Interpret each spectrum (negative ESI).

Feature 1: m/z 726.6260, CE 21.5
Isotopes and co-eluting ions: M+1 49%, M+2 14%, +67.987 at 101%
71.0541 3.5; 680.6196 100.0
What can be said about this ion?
The ion is C43H84NO7-. Class: Sphingolipids. Elutes at 21.7 min.
Peaks: m/z 680.6196 C42H82NO5-

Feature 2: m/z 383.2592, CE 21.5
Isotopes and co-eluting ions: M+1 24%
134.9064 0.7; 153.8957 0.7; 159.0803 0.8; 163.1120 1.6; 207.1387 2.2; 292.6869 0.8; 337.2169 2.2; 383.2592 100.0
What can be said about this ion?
Ion C25H35O3-, likely [M-H]- of C25H36O3; structure open. Class: Benzene and substituted derivatives. Elutes at 21.6 min.
Peaks: m/z 383.2592 precursor; m/z 337.2169 C23H29O2-; m/z 207.1387 C13H19O2-; m/z 163.1120 C11H15O-

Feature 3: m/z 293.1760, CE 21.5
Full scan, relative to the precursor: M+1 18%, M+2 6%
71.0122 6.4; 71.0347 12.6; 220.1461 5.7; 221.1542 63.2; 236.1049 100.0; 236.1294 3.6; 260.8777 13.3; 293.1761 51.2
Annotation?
Ion C17H25O4-, likely [M-H]- of C17H26O4; structure open. Elutes at 21.7 min.
Chance of each structure for C17H26O4 [M-H]-: CC(C)(C)C1=CC(O)(CCC(=O)O)C=C(C(C)(C)C)C1=O: 0.37; CCOC(=O)C1=CC(O)(C(C)(C)C)C(=O)C(C(C)(C)C)=C1: 0.04; (3,5-ditert-butyl-4-hydroxyphenyl) 3-hydroxypropanoate, CC(C)(C)c1cc(OC(=O)CCO)cc(C(C)(C)C)c1O: 0.04; something else: 0.55
Peaks: m/z 293.1761 precursor; m/z 236.1049 C13H16O4-•; m/z 221.1542 C14H21O2-

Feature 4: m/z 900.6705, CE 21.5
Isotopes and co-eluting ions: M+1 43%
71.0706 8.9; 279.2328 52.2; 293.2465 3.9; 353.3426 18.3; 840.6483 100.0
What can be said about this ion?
PC 18:2_23:0, C49H94NO8P, [M+HCOO]-; phosphatidylcholine by its class-specific fragments. Elutes at 21.7 min.
Peaks: m/z 840.6483 C48H91NO8P-; m/z 353.3426 C23H45O2-; m/z 279.2328 C18H31O2-

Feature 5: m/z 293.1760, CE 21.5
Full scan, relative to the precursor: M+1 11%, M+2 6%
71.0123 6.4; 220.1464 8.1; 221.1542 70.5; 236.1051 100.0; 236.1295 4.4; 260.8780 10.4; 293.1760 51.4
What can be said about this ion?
The ion is C17H25O4-. Elutes at 21.5 min.
Peaks: m/z 293.1760 precursor; m/z 236.1051 C13H16O4-•; m/z 221.1542 C14H21O2-

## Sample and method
Organism or sample type: Solanum lycopersicum
MS platform: Thermo Q Exactive Plus Orbitrap
This injection: strain: Moneymaker; method: C30 reversed phase, negative mode; material: roots; extract: isopropanol/chloroform/methanol lipid extraction; treatment: control (no waterlogging); chromatography: Reversed phase; Thermo Accucore C30 (150 x 2.1mm,2.6um)
Study: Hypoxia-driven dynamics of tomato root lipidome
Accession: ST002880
